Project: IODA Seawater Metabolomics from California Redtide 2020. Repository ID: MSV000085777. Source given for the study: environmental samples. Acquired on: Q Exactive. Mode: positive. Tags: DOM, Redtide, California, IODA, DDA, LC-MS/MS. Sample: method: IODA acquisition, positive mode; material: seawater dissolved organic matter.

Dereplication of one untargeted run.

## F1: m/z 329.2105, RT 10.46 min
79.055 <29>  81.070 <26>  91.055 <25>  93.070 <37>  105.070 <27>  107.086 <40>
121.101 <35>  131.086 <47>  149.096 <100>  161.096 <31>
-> The ion is C21H29O3+.
Assigned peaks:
- 79.055 C6H7+
- 81.070 C6H9+
- 91.055 C7H7+
- 93.070 C7H9+
- 105.070 C8H9+
- 107.086 C8H11+
- 149.096 C10H13O+ (C11H16O2 lost)
- 161.096 C11H13O+ (C10H16O2 lost)

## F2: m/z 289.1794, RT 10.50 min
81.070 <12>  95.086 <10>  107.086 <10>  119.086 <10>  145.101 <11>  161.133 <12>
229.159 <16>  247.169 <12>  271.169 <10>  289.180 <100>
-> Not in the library, but it fragments like 7alpha-Hydroxydehydrocostus lactone (C=C1CCC2(O)C(=C)C(=O)OC2C2C(=C)CCC12) offset by +42.0470 = +C3H6. Likely C18H24O3, observed as [M+H]+. The link is tentative.
Assigned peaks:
- 81.070 C6H9+
- 95.086 C7H11+ (C11H14O3 lost)
- 107.086 C8H11+ (C10H14O3 lost)
- 119.086 C9H11+ (C9H14O3 lost)
- 161.133 C12H17+ (C6H8O3 lost)
- 229.159 C16H21O+ (C2H4O2 lost)
- 271.169 C18H23O2+ (H2O lost)
- 289.180 C18H25O3+ precursor

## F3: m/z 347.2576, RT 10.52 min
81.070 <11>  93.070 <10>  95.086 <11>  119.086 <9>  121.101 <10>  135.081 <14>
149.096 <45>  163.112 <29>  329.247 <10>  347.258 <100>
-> The ion is C22H35O3+.
Assigned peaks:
- 81.070 C6H9+
- 93.070 C7H9+
- 95.086 C7H11+
- 119.086 C9H11+
- 135.081 C9H11O+
- 149.096 C10H13O+ (C12H22O2 lost)
- 163.112 C11H15O+ (C11H20O2 lost)
- 329.247 C22H33O2+ (H2O lost)
- 347.258 C22H35O3+ precursor

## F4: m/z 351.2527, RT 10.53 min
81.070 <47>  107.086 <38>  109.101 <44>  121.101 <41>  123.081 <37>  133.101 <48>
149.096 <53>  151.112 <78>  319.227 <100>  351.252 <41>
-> C21H35O4+; most likely C21H34O4 as [M+H]+. No structure assigned.
Assigned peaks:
- 81.070 C6H9+
- 107.086 C8H11+
- 109.101 C8H13+
- 123.081 C8H11O+
- 149.096 C10H13O+
- 151.112 C10H15O+
- 319.227 C20H31O3+ (CH4O lost)
- 351.252 C21H35O4+ precursor

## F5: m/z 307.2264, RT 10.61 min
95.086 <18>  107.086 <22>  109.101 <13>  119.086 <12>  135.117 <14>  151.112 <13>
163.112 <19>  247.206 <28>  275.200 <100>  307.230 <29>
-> C19H31O3+; most likely C19H30O3 as [M+H]+. No structure assigned.
Assigned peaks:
- 95.086 C7H11+
- 107.086 C8H11+
- 109.101 C8H13+ (C11H18O3 lost)
- 119.086 C9H11+ (C10H20O3 lost)
- 135.117 C10H15+ (C9H16O3 lost)
- 151.112 C10H15O+ (C9H16O2 lost)
- 163.112 C11H15O+ (C8H16O2 lost)
- 247.206 C17H27O+ (C2H4O2 lost)
- 275.200 C18H27O2+ (CH4O lost)
- 307.230 C19H31O3+ precursor

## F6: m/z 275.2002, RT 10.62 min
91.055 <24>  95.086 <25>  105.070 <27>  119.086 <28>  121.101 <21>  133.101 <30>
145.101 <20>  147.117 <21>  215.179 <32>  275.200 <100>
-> The ion is C18H27O2+. Likely class: Fatty Acyls.
Assigned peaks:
- 91.055 C7H7+ (C11H20O2 lost)
- 95.086 C7H11+ (C11H16O2 lost)
- 105.070 C8H9+ (C10H18O2 lost)
- 119.086 C9H11+ (C9H16O2 lost)
- 147.117 C11H15+ (C7H12O2 lost)
- 215.179 C16H23+ (C2H4O2 lost)
- 275.200 C18H27O2+ precursor

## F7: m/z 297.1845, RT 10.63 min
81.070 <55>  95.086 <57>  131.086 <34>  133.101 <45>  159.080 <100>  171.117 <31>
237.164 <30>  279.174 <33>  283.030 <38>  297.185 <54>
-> The ion is C20H25O2+.
Assigned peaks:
- 81.070 C6H9+
- 95.086 C7H11+
- 159.080 C11H11O+ (C9H14O lost)
- 171.117 C13H15+ (C7H10O2 lost)
- 237.164 C18H21+ (C2H4O2 lost)
- 279.174 C20H23O+ (H2O lost)
- 297.185 C20H25O2+ precursor

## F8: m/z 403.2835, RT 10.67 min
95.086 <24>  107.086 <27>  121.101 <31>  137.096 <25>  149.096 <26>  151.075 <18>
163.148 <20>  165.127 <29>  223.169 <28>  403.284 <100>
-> The ion is C25H39O4+.
Assigned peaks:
- 95.086 C7H11+
- 107.086 C8H11+
- 137.096 C9H13O+
- 149.096 C10H13O+
- 151.075 C9H11O2+
- 163.148 C12H19+
- 165.127 C11H17O+
- 223.169 C14H23O2+ (C11H16O2 lost)
- 403.284 C25H39O4+ precursor

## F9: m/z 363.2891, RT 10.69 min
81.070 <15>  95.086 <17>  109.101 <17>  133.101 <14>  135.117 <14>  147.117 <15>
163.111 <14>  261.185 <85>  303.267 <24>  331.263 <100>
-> The ion is C23H39O3+.
Assigned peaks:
- 81.070 C6H9+
- 95.086 C7H11+
- 109.101 C8H13+
- 135.117 C10H15+
- 147.117 C11H15+
- 163.111 C11H15O+
- 261.185 C17H25O2+ (C6H14O lost)
- 303.267 C21H35O+ (C2H4O2 lost)
- 331.263 C22H35O2+ (CH4O lost)

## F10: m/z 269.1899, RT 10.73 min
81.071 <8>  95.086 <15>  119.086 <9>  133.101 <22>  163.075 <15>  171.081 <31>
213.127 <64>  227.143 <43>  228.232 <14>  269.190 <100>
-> The ion is C19H25O+.
Candidates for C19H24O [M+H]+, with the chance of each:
- CC1CCCC2(C)C1=CC(=O)c1cc(C(C)C)ccc12 10%
- not listed 90%
Assigned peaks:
- 81.071 C6H9+ (C13H16O lost)
- 95.086 C7H11+ (C12H14O lost)
- 119.086 C9H11+ (C10H14O lost)
- 171.081 C12H11O+ (C7H14 lost)
- 213.127 C15H17O+ (C4H8 lost)
- 227.143 C16H19O+ (C3H6 lost)
- 269.190 C19H25O+ precursor

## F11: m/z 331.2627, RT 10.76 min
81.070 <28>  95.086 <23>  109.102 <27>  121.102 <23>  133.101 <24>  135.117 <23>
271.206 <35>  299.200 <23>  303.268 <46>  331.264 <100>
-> The ion is C22H35O2+.
Assigned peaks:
- 81.070 C6H9+
- 95.086 C7H11+
- 109.102 C8H13+
- 135.117 C10H15+ (C12H20O2 lost)
- 271.206 C19H27O+ (C3H8O lost)
- 303.268 C21H35O+ (CO lost)
- 331.264 C22H35O2+ precursor

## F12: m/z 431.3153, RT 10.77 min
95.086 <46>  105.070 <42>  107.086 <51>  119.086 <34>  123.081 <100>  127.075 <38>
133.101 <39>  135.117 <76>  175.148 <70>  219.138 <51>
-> The ion is C27H43O4+.
Assigned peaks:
- 95.086 C7H11+
- 105.070 C8H9+
- 107.086 C8H11+
- 119.086 C9H11+
- 123.081 C8H11O+
- 127.075 C7H11O2+
- 135.117 C10H15+
- 175.148 C13H19+
- 219.138 C14H19O2+
